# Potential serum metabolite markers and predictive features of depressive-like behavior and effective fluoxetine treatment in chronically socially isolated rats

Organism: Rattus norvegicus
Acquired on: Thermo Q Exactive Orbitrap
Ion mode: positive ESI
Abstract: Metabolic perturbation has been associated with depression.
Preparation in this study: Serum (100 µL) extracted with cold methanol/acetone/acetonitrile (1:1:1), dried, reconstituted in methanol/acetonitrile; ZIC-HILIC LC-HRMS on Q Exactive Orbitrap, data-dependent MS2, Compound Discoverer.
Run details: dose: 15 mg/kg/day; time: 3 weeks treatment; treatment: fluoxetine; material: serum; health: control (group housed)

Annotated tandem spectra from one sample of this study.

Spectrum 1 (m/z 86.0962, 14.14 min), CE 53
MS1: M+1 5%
86.0967	999	C5H12N+ (precursor)
71.0733	434
56.0499	316	C3H6N+
58.0656	243	C3H8N+
69.0701	229	C5H9+
57.0579	160
Annotation?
The ion is C5H12N+.

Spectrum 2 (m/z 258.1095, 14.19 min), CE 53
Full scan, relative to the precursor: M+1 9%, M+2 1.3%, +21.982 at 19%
98.9845	999	H4O4P+
105.1106	671
125.0001	448	C2H6O4P+
104.1072	438	C5H14NO+
87.0997	347
71.0733	307
60.0812	297	C3H10N+
72.0765	247
86.0967	237	C5H12N+
61.0846	179
185.0772	113
126.0032	111
58.0655	91	C3H8N+
210.7595	64
56.0500	62	C3H6N+
91.9515	56
60.0766	51
57.0532	50
Identity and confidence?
The ion is C8H21NO6P+. Likely class: Glycerophospholipids.

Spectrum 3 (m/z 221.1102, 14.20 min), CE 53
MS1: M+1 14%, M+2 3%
221.1113	999	C12H17N2S+ (precursor)
90.0375	351	C3H8NS+
71.9906	285	C2H2NS+
105.0701	161	C8H9+ (*c1c(C)cccc1C)
164.0537	128	C9H10NS+
73.0109	113	C3H5S+
120.0816	103	C8H10N+ (*Nc1c(C)cccc1C)
62.0063	103	CH4NS+
79.0545	82
106.0654	80	C7H8N+
147.0919	78	C9H11N2+
121.0889	76	C8H11N+•
58.0656	57	C3H8N+
103.0544	44	C8H7+
67.0421	41
75.0266	34	C3H7S+
53.0391	33
66.8929	29
Which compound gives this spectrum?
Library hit: Xylazine; C12H16N2S; [M+H]+; Cc1cccc(C)c1NC1=NCCCS1. Class: Benzene and substituted derivatives.

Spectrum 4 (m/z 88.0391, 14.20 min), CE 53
71.0131	999	C3H3O2+
70.0654	864
88.0397	263	C3H6NO2+ (precursor)
72.0105	47
Identity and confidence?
The ion is C3H6NO2+.

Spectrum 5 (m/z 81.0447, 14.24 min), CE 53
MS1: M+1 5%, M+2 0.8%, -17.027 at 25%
54.0343	999	C3H4N+
81.0450	408	C4H5N2+ (precursor)
53.9979	101
Identity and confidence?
The ion is C4H5N2+.
Structure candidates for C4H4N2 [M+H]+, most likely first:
Pyrimidine, c1cncnc1: 7%
Pyrazine, c1cnccn1: 7%
not listed: 86%

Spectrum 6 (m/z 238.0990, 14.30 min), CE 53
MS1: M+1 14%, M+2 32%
125.0157	999	C7H6Cl+ chlorobenzyl
238.0999	177	C13H17ClNO+ (precursor)
128.0624	101	C10H8+•
89.0388	98	C7H5+
115.0546	81	C9H7+
116.0624	74
220.0893	69
179.0628	63
129.0702	62	C10H9+
163.0312	57	C10H8Cl+
207.0575	51
98.9998	47	C5H4Cl+
Which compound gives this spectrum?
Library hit: Ketamine; C13H16ClNO; [M+H]+; CNC1(c2ccccc2Cl)CCCCC1=O.

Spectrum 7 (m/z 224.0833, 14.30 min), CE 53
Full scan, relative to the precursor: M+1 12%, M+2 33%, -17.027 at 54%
125.0157	999	C7H6Cl+
56.9427	453
72.9374	422
113.9641	213
131.9746	163
207.0579	154	C12H12ClO+
179.0628	115	C11H12Cl+
89.0389	105	C7H5+
90.9480	100
128.0625	95
159.9694	94
224.0845	94	C12H15ClNO+ (precursor)
116.0621	72
115.0541	71	C9H7+
129.0707	62	C10H9+
153.0704	59
67.0543	57	C5H7+
96.9380	51
What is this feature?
The ion is C12H15ClNO+. Likely class: Benzene and substituted derivatives.

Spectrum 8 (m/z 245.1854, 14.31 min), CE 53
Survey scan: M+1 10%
84.0810	999	C5H10N+
187.1444	444	C9H19N2O2+
59.0496	335	C3H7O+
58.0655	266	C3H8N+
142.1233	149	C8H16NO+
230.2923	139
158.1868	137
211.1556	130
104.0760	128
79.0918	117
54.9626	102
Which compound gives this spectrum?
The ion is C12H25N2O3+. Likely class: Carboxylic acids and derivatives.

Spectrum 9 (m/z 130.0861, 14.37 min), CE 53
84.0812	999	C5H10N+
57.0703	752	C4H9+
74.0969	373	C4H12N+
130.0863	294	C6H12NO2+ (precursor)
70.0652	260	C4H8N+
56.0497	245	C3H6N+
88.0399	244	C3H6NO2+
85.0401	230
122.9505	216
74.9979	152
Which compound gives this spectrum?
Likely formula C6H11NO2 ([M+H]+, ion C6H12NO2+). Likely class: Carboxylic acids and derivatives.
Structure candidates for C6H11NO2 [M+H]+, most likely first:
Pipecolic acid, O=C(O)C1CCCCN1: 16%
2-iminohexanoic acid, CCCCC(=N)C(=O)O: 4%
not listed: 80%

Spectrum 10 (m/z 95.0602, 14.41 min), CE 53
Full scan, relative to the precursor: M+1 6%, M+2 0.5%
54.0344	999	C3H4N+
Best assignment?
The ion is C5H7N2+.

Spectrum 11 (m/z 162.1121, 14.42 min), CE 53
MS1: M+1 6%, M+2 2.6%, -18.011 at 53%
162.1132	999	C7H16NO3+ (precursor)
60.0811	488	C3H10N+
103.0394	415	C4H7O3+
102.0917	291	C5H12NO+
85.0286	259	C4H5O2+
57.0339	257	C3H5O+
58.0656	241	C3H8N+
132.0851	167
59.0738	137
61.8976	131
Which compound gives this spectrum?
The ion is C7H16NO3+. Likely class: Organonitrogen compounds.

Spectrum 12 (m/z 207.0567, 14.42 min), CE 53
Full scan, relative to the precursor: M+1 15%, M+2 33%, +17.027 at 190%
125.0158	999	C7H6Cl+
120.0202	269
120.0811	228
119.0194	182
95.0494	168	C6H7O+
143.0368	164
103.0547	157	C8H7+
207.0583	146	C12H12ClO+ (precursor)
141.0111	130	C7H6ClO+
116.0624	128	C9H8+•
129.0703	104	C10H9+
115.0547	103	C9H7+
138.0315	92
165.0108	91	C9H6ClO+
152.0630	87
128.0621	79
102.0096	75
91.0986	72
Annotation?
Formula only (level 4): ion C12H12ClO+; adduct uncertain.

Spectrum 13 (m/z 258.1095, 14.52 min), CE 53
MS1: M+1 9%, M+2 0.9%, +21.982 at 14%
104.1073	999	C5H14NO+
98.9844	779	H4O4P+
86.0966	696	C5H12N+
71.0732	506
125.0005	484	C2H6O4P+
60.0813	378	C3H10N+
258.1110	359	C8H21NO6P+ (precursor)
184.0740	178	C5H15NO4P+
58.0655	127	C3H8N+
56.0500	113	C3H6N+
91.9500	65
205.9214	59
90.8665	51
206.2358	51
175.0208	48
91.0890	45
90.1113	44
54.8955	40
Best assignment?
Putatively Glycero-3-phosphocholine (C8H21NO6P, [M]+): C[N+](C)(C)CCOP(=O)(O)OCC(O)CO

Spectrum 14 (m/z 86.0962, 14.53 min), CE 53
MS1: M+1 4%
86.0967	999	C5H12N+ (precursor)
71.0733	531
58.0656	340	C3H8N+
56.0500	255	C3H6N+
69.0700	221	C5H9+
57.0579	112
Which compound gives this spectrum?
The ion is C5H12N+.

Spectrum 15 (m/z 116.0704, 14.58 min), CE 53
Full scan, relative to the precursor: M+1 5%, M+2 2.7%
70.0655	999	C4H8N+
116.0710	132	C5H10NO2+ (precursor)
71.0130	43	C3H3O2+
What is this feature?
The ion is C5H10NO2+. Likely class: Carboxylic acids and derivatives. Possibly formed in the source.

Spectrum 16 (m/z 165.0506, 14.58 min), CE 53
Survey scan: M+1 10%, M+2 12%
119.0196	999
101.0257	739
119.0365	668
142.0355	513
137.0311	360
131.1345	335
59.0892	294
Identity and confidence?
Unassigned.

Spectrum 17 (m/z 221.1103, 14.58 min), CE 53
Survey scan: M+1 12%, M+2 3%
221.1114	999	C12H17N2S+ (precursor)
90.0375	319	C3H8NS+
71.9904	228	C2H2NS+
164.0533	129	C9H10NS+
105.0702	124	C8H9+ (*c1c(C)cccc1C)
79.0545	93	C6H7+
62.0064	81	CH4NS+
106.0657	74	C7H8N+
73.0108	63	C3H5S+
120.0809	63	C8H10N+ (*Nc1c(C)cccc1C)
147.0918	55	C9H11N2+
95.0495	46
130.0660	46	C9H8N+
103.0548	44	C8H7+
119.1187	37
121.0886	36	C8H11N+•
91.0544	33	C7H7+
152.1410	33
Annotation?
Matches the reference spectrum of Xylazine. Formula C12H16N2S, ion [M+H]+, structure Cc1cccc(C)c1NC1=NCCCS1. Compound class: Benzenoids / Benzene and substituted derivatives.

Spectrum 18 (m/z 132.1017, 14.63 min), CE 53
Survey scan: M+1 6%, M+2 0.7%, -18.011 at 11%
86.0967	999	C5H12N+
68.0498	108	C4H6N+
69.0703	98	C5H9+
86.0604	72	C4H8NO+
96.8670	51
82.1044	45
Identity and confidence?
The ion is C6H14NO2+.

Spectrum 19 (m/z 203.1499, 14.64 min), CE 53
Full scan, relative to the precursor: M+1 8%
70.0655	999	C4H8N+
71.0687	825
71.0606	428	C3H7N2+
72.0640	211
117.0742	139
159.1315	130
91.9523	116
116.0709	110	C5H10NO2+
167.8430	90
71.0195	76
57.9540	68
Best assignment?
Likely formula C8H18N4O2 ([M+H]+, ion C8H19N4O2+). Likely class: Carboxylic acids and derivatives.
Structure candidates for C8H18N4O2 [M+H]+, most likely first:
Symmetric dimethylarginine, CN=C(NC)NCCCC(N)C(=O)O: 38%
C[N+](C)=C(N)NCCCC(N)C(=O)[O-]: 5%
not listed: 57%

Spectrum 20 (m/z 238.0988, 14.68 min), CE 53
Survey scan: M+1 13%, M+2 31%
125.0157	999	C7H6Cl+ chlorobenzyl
238.0999	216	C13H17ClNO+ (precursor)
128.0623	115	C10H8+•
89.0388	106	C7H5+
179.0626	88
115.0546	84	C9H7+
116.0624	82
220.0893	77
129.0702	67	C10H9+
163.0313	67	C10H8Cl+
207.0576	55
98.9999	53	C5H4Cl+
What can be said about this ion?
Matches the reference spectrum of Ketamine. Formula C13H16ClNO, ion [M+H]+, structure CNC1(c2ccccc2Cl)CCCCC1=O.
